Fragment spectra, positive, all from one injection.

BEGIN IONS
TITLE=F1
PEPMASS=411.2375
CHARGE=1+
249.185 100 C16H25O2+
153.018 83 C7H5O4+
127.039 66 C6H7O3+
393.226 49
375.216 43
121.101 41 C9H13+
93.070 31 C7H9+
139.039 22 C7H7O3+
107.086 21 C8H11+
95.086 19 C7H11+
67.055 18 C5H7+
137.096 17 C9H13O+
133.101 17 C10H13+
135.117 17 C10H15+
81.070 15 C6H9+
91.055 15 C7H7+
83.086 15 C6H11+
119.085 13 C9H11+
147.117 13 C11H15+
79.055 13 C6H7+
267.195 11 C16H27O3+
231.174 7 C16H23O+
109.101 6 C8H13+
151.112 6 C10H15O+
131.086 6 C10H11+
149.096 6 C10H13O+
213.164 5 C16H21+
69.071 5 C5H9+
111.080 5 C7H11O+
55.055 4 C4H7+
153.091 4 C9H13O2+
99.081 4 C6H11O+
97.102 4
123.081 4
171.117 4
125.096 3
END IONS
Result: Composition C22H35O7+; not identified further. Collision energy 27.5.

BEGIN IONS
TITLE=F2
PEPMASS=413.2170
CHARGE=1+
413.217 100 precursor
251.164 40 C15H23O3+
85.029 28 C4H5O2+
69.034 13 C4H5O+
97.029 11 C5H5O2+
137.060 10 C8H9O2+
119.086 9 C9H11+
151.075 8 C9H11O2+
233.154 8 C15H21O2+
81.070 8 C6H9+
87.045 8 C4H7O2+
187.149 7 C14H19+
147.117 7 C11H15+
127.039 7 C6H7O3+
145.101 6 C11H13+
95.086 6 C7H11+
61.029 6 C2H5O2+
73.029 6 C3H5O2+
175.148 5 C13H19+
57.034 4 C3H5O+
81.034 4 C5H5O+
133.101 4 C10H13+
163.075 4 C10H11O2+
99.044 4 C5H7O2+
177.091 4 C11H13O2+
205.158 2 C14H21O+
145.049 2 C6H9O4+
215.144 2 C15H19O+
109.028 2 C6H5O2+
109.065 2 C7H9O+
71.050 2 C4H7O+
165.091 2 C10H13O2+
107.086 2 C8H11+
91.039 2 C3H7O3+
121.101 2 C9H13+
93.070 1
END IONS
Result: Ion C21H33O8+, likely [M+H]+ of C21H32O8; structure open. Collision energy 27.5.

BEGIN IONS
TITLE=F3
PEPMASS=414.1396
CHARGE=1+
124.039 100 C6H6NO2+
106.029 73 C6H4NO+
396.129 72 C18H22NO9+
268.082 32 C12H14NO6+
111.044 30 C6H7O2+
81.034 18 C5H5O+
109.029 16 C6H5O2+
250.070 15 C12H12NO5+
85.029 14 C4H5O2+
414.135 13 precursor
69.034 12 C4H5O+
127.039 10 C6H7O3+
97.029 10 C5H5O2+
78.035 9 C5H4N+
99.045 7 C5H7O2+
73.029 6 C3H5O2+
129.055 6 C6H9O3+
103.076 5 C5H11O2+
252.159 5
136.062 2
286.092 2
57.034 2
115.039 2
71.050 1
130.881 1
177.091 1
408.742 1
82.104 1
85.065 1
183.882 1
END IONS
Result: Composition C18H24NO10+; not identified further. Collision energy 27.5.

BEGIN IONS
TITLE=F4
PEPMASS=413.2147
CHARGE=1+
413.214 100 precursor
383.204 14 C18H32NaO7+
395.204 2 C19H32NaO7+
203.052 2 C6H12NaO6+
81.071 1 C6H9+
153.127 1 C10H17O+
114.092 1
233.151 1
END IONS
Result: Ion C19H34NaO8+, likely [M+Na]+ of C19H34O8; structure open. Collision energy 27.5.

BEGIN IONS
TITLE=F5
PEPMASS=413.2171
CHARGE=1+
413.217 100 precursor
85.029 26 C4H5O2+
215.143 18 C15H19O+
81.034 13 C5H5O+
233.154 13 C15H21O2+
95.050 12 C6H7O+
69.034 11 C4H5O+
127.039 10 C6H7O3+
97.029 8 C5H5O2+
251.165 8 C15H23O3+
145.102 8 C11H13+
133.101 7 C10H13+
187.148 7 C14H19+
147.080 5 C10H11O+
121.102 5 C9H13+
159.117 5 C12H15+
109.029 3 C6H5O2+
69.071 3 C5H9+
161.096 3 C11H13O+
87.045 3 C4H7O2+
107.086 3 C8H11+
251.126 3
95.086 3 C7H11+
135.080 3 C9H11O+
119.086 3 C9H11+
99.044 2 C5H7O2+
145.065 2 C10H9O+
159.080 2 C11H11O+
173.133 2 C13H17+
73.029 2 C3H5O2+
105.071 2 C8H9+
135.116 2 C10H15+
93.070 2 C7H9+
81.070 2 C6H9+
109.065 2 C7H9O+
109.101 2 C8H13+
END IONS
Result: Ion C21H33O8+, likely [M+H]+ of C21H32O8; structure open. Collision energy 27.5.

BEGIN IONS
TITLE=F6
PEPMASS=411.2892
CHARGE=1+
411.289 100 precursor
107.086 14 C8H11+
355.225 12
301.180 12 C19H25O3+
145.101 11 C11H13+
341.211 11 C22H29O3+
81.071 10 C6H9+
109.102 10 C8H13+
69.071 9 C5H9+
173.096 8 C12H13O+
95.086 8 C7H11+
191.107 7 C12H15O2+
93.070 7 C7H9+
119.086 7 C9H11+
159.117 6 C12H15+
173.133 6 C13H17+
393.278 6
231.137 6 C15H19O2+
133.101 6 C10H13+
199.148 6 C15H19+
213.127 5 C15H17O+
337.215 5
131.086 5 C10H11+
147.080 5 C10H11O+
249.149 5 C15H21O3+
171.117 5 C13H15+
381.241 5
121.101 5 C9H13+
283.169 4 C19H23O2+
161.132 4 C12H17+
396.266 3 C26H36O3+•
143.085 3 C11H11+
189.091 3 C12H13O2+
105.070 2 C8H9+
161.096 2 C11H13O+
209.117 2 C12H17O3+
END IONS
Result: Composition C27H39O3+; not identified further. Class: Steroids and steroid derivatives. Collision energy 27.5.

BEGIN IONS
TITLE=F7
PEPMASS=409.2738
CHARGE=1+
409.272 100 precursor
105.070 79 C8H9+
119.086 67 C9H11+
221.154 60 C14H21O2+
145.101 47 C11H13+
95.086 29 C7H11+
81.070 24 C6H9+
93.070 23 C7H9+
151.075 23 C9H11O2+
95.050 19 C6H7O+
143.085 19 C11H11+
147.080 18 C10H11O+
131.086 17 C10H11+
147.117 17 C11H15+
393.096 16
175.112 15 C12H15O+
69.071 14 C5H9+
119.918 12
278.862 12
243.158 12
180.122 12
383.838 12
END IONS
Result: Composition C27H37O3+; not identified further. Collision energy 27.5.

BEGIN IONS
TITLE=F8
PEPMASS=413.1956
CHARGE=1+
413.195 100 precursor
293.154 81 C20H21O2+
311.164 63 C20H23O3+
353.176 47 C22H25O4+
265.159 45 C19H21O+
371.184 32
195.116 29 C15H15+
247.148 26 C19H19+
249.128 24 C18H17O+
207.117 22 C16H15+
209.096 20 C15H13O+
181.101 20 C14H13+
235.111 19 C17H15O+
232.125 19 C18H16+•
223.111 18 C16H15O+
251.143 17 C18H19O+
250.135 17 C18H18O+•
193.102 16 C15H13+
133.065 15 C9H9O+
208.125 15 C16H16+•
197.096 10 C14H13O+
236.121 10 C17H16O+•
283.169 10 C19H23O2+
192.093 9 C15H12+•
223.148 9 C17H19+
275.143 9 C20H19O+
185.097 9 C13H13O+
237.127 9 C17H17O+
237.164 9 C18H21+
179.086 8 C14H11+
221.132 8 C17H17+
93.070 8 C7H9+
105.071 8 C8H9+
145.101 8 C11H13+
183.117 7 C14H15+
143.085 7 C11H11+
END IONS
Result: Composition C24H29O6+; not identified further. Class: Prenol lipids. Collision energy 27.5.

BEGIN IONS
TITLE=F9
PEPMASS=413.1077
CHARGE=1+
251.055 100 C12H11O6+
205.049 7 C11H9O4+
153.018 1
177.054 1
END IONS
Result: Ion C18H21O11+, likely [M+H]+ of C18H20O11; structure open. Collision energy 27.5.
Possible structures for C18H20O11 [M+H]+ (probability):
  O=C(O)CCc1cc(=O)c2c(O)cc(OC3OC(CO)C(O)C(O)C3O)cc2o1 (in silico): 12%
  something else: 88%

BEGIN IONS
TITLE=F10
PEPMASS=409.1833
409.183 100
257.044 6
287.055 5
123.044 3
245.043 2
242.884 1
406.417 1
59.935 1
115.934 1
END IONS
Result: Not annotated. Collision energy 27.5.

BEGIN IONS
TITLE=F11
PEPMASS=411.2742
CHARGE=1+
393.263 100 C23H37O5+
411.276 60 precursor
91.055 45 C7H7+
93.070 43 C7H9+
133.101 39 C10H13+
119.086 39 C9H11+
81.070 36 C6H9+
187.112 34 C13H15O+
131.086 32 C10H11+
159.117 30 C12H15+
319.227 30 C20H31O3+
79.055 30 C6H7+
67.055 28 C5H7+
105.070 27 C8H9+
145.101 27 C11H13+
161.096 25 C11H13O+
311.186 24 C17H27O5+
71.086 24 C5H11+
177.127 24 C12H17O+
301.216 24 C20H29O2+
95.086 23 C7H11+
117.070 23 C9H9+
141.091 21 C8H13O2+
107.086 20 C8H11+
135.081 20 C9H11O+
135.117 18 C10H15+
69.071 18 C5H9+
55.055 18 C4H7+
57.034 17 C3H5O+
95.049 16 C6H7O+
121.101 16 C9H13+
219.139 14 C14H19O2+
143.086 14 C11H11+
97.065 14 C6H9O+
129.055 12 C6H9O3+
85.065 12 C5H9O+
END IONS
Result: Composition C23H39O6+; not identified further. Collision energy 27.5.

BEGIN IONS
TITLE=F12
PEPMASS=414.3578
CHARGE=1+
104.071 100 C4H10NO2+
396.346 36
69.071 32 C5H9+
97.102 27 C7H13+
83.086 26 C6H11+
414.356 18 precursor
57.071 15 C4H9+
102.056 15 C4H8NO2+
55.055 14 C4H7+
71.086 11 C5H11+
111.117 11 C8H15+
293.284 5 C20H37O+
81.071 4 C6H9+
95.086 4 C7H11+
85.102 3
282.331 2
218.000 2
END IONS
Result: Composition C24H48NO4+; not identified further. Class: Carboxylic acids and derivatives. Collision energy 27.5.

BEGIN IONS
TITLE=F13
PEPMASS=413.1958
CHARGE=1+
413.195 100 precursor
293.154 69 C20H21O2+
265.159 41 C19H21O+
311.165 36 C20H23O3+
275.143 29 C20H19O+
195.117 28 C15H15+
353.175 26 C22H25O4+
223.110 23
371.186 23 C22H27O5+
209.095 23 C15H13O+
207.117 19 C16H15+
232.124 18 C18H16+•
247.148 17 C19H19+
145.101 17 C11H13+
260.119 17 C19H16O+•
251.107 16 C17H15O2+
251.144 16 C18H19O+
193.101 16 C15H13+
181.101 15 C14H13+
233.132 15 C18H17+
97.065 15 C6H9O+
235.113 15 C17H15O+
197.096 14 C14H13O+
133.065 14 C9H9O+
223.148 14 C17H19+
69.071 14 C5H9+
192.093 13 C15H12+•
250.135 13 C18H18O+•
83.050 12 C5H7O+
249.127 12 C18H17O+
245.096 12
131.085 11 C10H11+
157.102 11 C12H13+
105.071 8 C8H9+
121.065 8 C8H9O+
283.168 7
END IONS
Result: Composition C24H29O6+; not identified further. Class: Prenol lipids. Collision energy 27.5.

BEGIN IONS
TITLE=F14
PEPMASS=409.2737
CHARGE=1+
409.273 100 precursor
69.071 14 C5H9+
109.102 8 C8H13+
353.210 6
225.127 6 C16H17O+
191.106 5 C12H15O2+
173.096 5 C12H13O+
391.262 5
145.101 5 C11H13+
81.070 4 C6H9+
97.065 4 C6H9O+
283.169 3 C19H23O2+
239.142 3 C17H19O+
301.180 3 C19H25O3+
255.174 3 C18H23O+
67.055 3 C5H7+
281.154 3 C19H21O2+
95.086 3 C7H11+
197.132 3 C15H17+
213.127 3 C15H17O+
253.159 3 C18H21O+
119.086 2 C9H11+
121.101 2 C9H13+
299.163 2
323.238 2 C23H31O+
195.117 1 C15H15+
199.112 1 C14H15O+
235.148 1 C18H19+
354.221 1
131.086 1 C10H11+
147.117 1 C11H15+
159.117 1 C12H15+
171.081 1 C12H11O+
209.133 1 C16H17+
237.127 1 C17H17O+
251.142 1 C18H19O+
END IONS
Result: Composition C27H37O3+; not identified further. Class: Steroids and steroid derivatives. Collision energy 27.5.

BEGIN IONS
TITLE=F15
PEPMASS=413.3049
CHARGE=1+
413.305 100 precursor
109.101 32 C8H13+
95.086 18 C7H11+
395.294 17 C27H39O2+
81.071 16 C6H9+
93.070 14 C7H9+
69.071 13 C5H9+
107.086 13 C8H11+
121.101 13 C9H13+
249.148 12
231.139 10 C15H19O2+
133.101 10 C10H13+
145.101 10 C11H13+
119.085 9 C9H11+
105.070 9 C8H9+
147.117 8 C11H15+
159.117 8 C12H15+
135.117 8 C10H15+
67.055 7 C5H7+
177.164 7 C13H21+
187.148 7 C14H19+
131.086 6 C10H11+
161.132 6 C12H17+
157.101 6 C12H13+
173.133 6 C13H17+
377.283 5 C27H37O+
173.096 5 C12H13O+
191.107 3 C12H15O2+
203.179 3 C15H23+
213.127 3 C15H17O+
79.055 3 C6H7+
147.080 3 C10H11O+
285.185 3 C19H25O2+
151.148 3 C11H19+
91.055 3 C7H7+
171.117 3 C13H15+
END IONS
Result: Composition C27H41O3+; not identified further. Class: Steroids and steroid derivatives. Collision energy 27.5.

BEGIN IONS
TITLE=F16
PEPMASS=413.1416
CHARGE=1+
136.062 100 C5H6N5+ protonated adenine
162.041 60 C6H4N5O+
281.099 50 C10H13N6O4+
120.066 8 C4H10NO3+
413.142 3 precursor
102.055 2 C4H8NO2+
74.061 2 C3H8NO+
END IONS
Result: Putatively N6-Threonylcarbamoyladenosine (C15H20N6O8, [M+H]+): CC(O)C(NC(=O)Nc1ncnc2c1ncn2C1OC(CO)C(O)C1O)C(=O)O. (Purine nucleosides). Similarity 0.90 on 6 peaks. Collision energy 27.5.

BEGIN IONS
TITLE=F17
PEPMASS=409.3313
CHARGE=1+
127.039 100 C6H7O3+
409.333 62 precursor
391.322 39 C25H43O3+
69.071 37 C5H9+
109.029 20 C6H5O2+
83.086 10 C6H11+
71.086 9 C5H11+
183.102 8 C10H15O3+
97.102 7 C7H13+
141.055 6 C7H9O3+
169.087 6
55.055 5 C4H7+
57.071 4 C4H9+
391.367 4
62.904 4
371.851 4
END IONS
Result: Composition C25H45O4+; not identified further. Collision energy 27.5.

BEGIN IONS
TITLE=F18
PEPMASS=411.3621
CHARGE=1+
411.362 100 precursor
95.086 28 C7H11+
393.351 23 C29H45+
159.117 21 C12H15+
175.112 20 C12H15O+
81.071 20 C6H9+
69.071 18 C5H9+
105.070 18 C8H9+
147.117 18 C11H15+
157.101 16 C12H13+
109.101 16 C8H13+
145.101 13 C11H13+
119.086 11 C9H11+
133.101 10 C10H13+
93.070 10 C7H9+
57.071 10 C4H9+
131.085 10 C10H11+
83.086 10 C6H11+
71.086 9 C5H11+
121.101 9 C9H13+
173.132 8 C13H17+
107.086 8 C8H11+
67.055 7 C5H7+
161.133 6 C12H17+
171.116 6 C13H15+
135.117 6 C10H15+
97.101 6 C7H13+
123.117 6 C9H15+
129.070 6 C10H9+
185.133 6 C14H17+
211.148 6 C16H19+
253.194 6 C19H25+
91.055 5 C7H7+
143.085 4 C11H11+
197.132 3 C15H17+
239.180 3 C18H23+
END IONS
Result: Composition C29H47O+; not identified further. Class: Steroids and steroid derivatives. Collision energy 27.5.

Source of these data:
Species named by the depositors: Taxus wallichiana var. chinensis
Acquired on: Q Exactive
Data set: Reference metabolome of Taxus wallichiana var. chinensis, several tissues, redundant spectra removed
